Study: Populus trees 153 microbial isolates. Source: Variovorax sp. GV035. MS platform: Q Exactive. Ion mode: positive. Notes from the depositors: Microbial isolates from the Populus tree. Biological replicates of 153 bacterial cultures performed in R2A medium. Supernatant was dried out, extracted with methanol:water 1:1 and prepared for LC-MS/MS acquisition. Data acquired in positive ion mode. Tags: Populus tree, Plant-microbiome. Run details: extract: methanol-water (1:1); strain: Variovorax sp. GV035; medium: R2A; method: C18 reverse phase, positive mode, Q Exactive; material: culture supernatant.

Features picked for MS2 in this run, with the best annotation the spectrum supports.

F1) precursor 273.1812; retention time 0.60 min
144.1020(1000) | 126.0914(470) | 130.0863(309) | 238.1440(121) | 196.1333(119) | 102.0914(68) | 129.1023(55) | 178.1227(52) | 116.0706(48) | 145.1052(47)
Ion C13H25N2O4+, likely [M+H]+ of C13H24N2O4; structure open.
Peaks: 102.0914: C5H12NO+; 116.0706: C5H10NO2+; 126.0914: C7H12NO+; 130.0863: C6H12NO2+; 144.1020: C7H14NO2+; 178.1227: C11H16NO+; 196.1333: C11H18NO2+; 238.1440: C13H20NO3+

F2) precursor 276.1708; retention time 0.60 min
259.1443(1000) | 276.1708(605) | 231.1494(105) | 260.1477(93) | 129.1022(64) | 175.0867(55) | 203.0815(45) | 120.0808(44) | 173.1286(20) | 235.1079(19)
Ion C15H22N3O2+, likely [M+H]+ of C15H21N3O2; structure open. Class: Carboxylic acids and derivatives.
Peaks: 175.0867: C10H11N2O+; 203.0815: C11H11N2O2+; 231.1494: C14H19N2O+; 259.1443: C15H19N2O2+; 276.1708: C15H22N3O2+ (precursor)
Candidates for C15H21N3O2 [M+H]+, with the chance of each: 3-(4-aminobutyl)-6-benzylpiperazine-2,5-dione, NCCCCC1NC(=O)C(Cc2ccccc2)NC1=O 39%; something else 61%

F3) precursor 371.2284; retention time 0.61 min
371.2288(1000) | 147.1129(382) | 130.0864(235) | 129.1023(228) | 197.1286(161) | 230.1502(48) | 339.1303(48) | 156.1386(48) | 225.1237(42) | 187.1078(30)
Ion C17H31N4O5+, likely [M+H]+ of C17H30N4O5; structure open. Class: Polypeptides.
Peaks: 130.0864: C6H12NO2+; 147.1129: C6H15N2O2+; 156.1386: C9H18NO+; 187.1078: C8H15N2O3+; 197.1286: C10H17N2O2+; 225.1237: C11H17N2O3+; 230.1502: C10H20N3O3+; 371.2288: C17H31N4O5+ (precursor)
Candidates for C17H30N4O5 [M+H]+, with the chance of each: Pyroglutamylisoleucyllysine, CCC(C)C(NC(=O)C1CCC(=O)N1)C(=O)NC(CCCCN)C(=O)O 24%; PyroGlu-Leu-Lys, CC(C)CC(NC(=O)C1CCC(=O)N1)C(=O)NC(CCCCN)C(=O)O 18%; something else 58%

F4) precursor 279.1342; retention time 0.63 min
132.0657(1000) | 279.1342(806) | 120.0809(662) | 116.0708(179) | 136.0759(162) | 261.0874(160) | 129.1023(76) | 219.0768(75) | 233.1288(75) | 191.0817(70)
Ion C14H19N2O4+, likely [M+H]+ of C14H18N2O4; structure open. Class: Carboxylic acids and derivatives.
Peaks: 116.0708: C5H10NO2+; 132.0657: C5H10NO3+; 136.0759: C8H10NO+; 191.0817: C10H11N2O2+; 219.0768: C11H11N2O3+; 233.1288: C13H17N2O2+; 279.1342: C14H19N2O4+ (precursor)
Candidates for C14H18N2O4 [M+H]+, with the chance of each: tyrosyl-proline, NC(Cc1ccc(O)cc1)C(=O)N1CCCC1C(=O)O 13%; NC(Cc1ccccc1)C(=O)N1CC(O)CC1C(=O)O 11%; something else 76%

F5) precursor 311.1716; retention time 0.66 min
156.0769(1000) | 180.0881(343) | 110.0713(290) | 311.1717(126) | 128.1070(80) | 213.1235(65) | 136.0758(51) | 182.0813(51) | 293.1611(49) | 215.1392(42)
Ion C14H23N4O4+, likely [M+H]+ of C14H22N4O4; structure open. Class: Carboxylic acids and derivatives.
Peaks: 110.0713: C5H8N3+; 128.1070: C7H14NO+; 136.0758: C8H10NO+; 156.0769: C6H10N3O2+; 182.0813: C9H12NO3+; 213.1235: C10H17N2O3+; 215.1392: C10H19N2O3+; 293.1611: C14H21N4O3+; 311.1717: C14H23N4O4+ (precursor)

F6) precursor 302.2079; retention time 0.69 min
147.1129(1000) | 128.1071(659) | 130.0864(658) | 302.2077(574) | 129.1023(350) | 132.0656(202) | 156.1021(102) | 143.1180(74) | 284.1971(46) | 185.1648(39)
Ion C14H28N3O4+, likely [M+H]+ of C14H27N3O4; structure open.
Peaks: 128.1071: C7H14NO+; 130.0864: C6H12NO2+; 132.0656: C5H10NO3+; 143.1180: C7H15N2O+; 147.1129: C6H15N2O2+; 156.1021: C8H14NO2+; 284.1971: C14H26N3O3+; 302.2077: C14H28N3O4+ (precursor)

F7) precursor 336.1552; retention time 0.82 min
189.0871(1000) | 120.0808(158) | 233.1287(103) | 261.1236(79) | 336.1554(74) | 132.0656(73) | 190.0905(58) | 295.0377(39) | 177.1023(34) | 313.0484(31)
Ion C16H22N3O5+, likely [M+H]+ of C16H21N3O5; structure open. Class: Carboxylic acids and derivatives.
Peaks: 132.0656: C5H10NO3+; 189.0871: C7H13N2O4+; 233.1287: C13H17N2O2+; 261.1236: C14H17N2O3+; 336.1554: C16H22N3O5+ (precursor)
Candidates for C16H21N3O5 [M+H]+, with the chance of each: NC(Cc1ccccc1)C(=O)NCC(=O)N1CC(O)CC1C(=O)O (in silico) 14%; NC(Cc1ccccc1)C(=O)N1CC(O)CC1C(=O)NCC(=O)O (in silico) 6%; something else 80%

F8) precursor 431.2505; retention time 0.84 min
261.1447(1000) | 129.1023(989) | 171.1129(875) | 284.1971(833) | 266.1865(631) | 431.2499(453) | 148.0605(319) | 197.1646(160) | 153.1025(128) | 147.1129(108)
Ion C19H35N4O7+, likely [M+H]+ of C19H34N4O7; structure open. Class: Polypeptides.
Peaks: 147.1129: C6H15N2O2+; 148.0605: C5H10NO4+; 153.1025: C8H13N2O+; 171.1129: C8H15N2O2+; 197.1646: C11H21N2O+; 261.1447: C11H21N2O5+; 266.1865: C14H24N3O2+; 284.1971: C14H26N3O3+; 431.2499: C19H35N4O7+ (precursor)
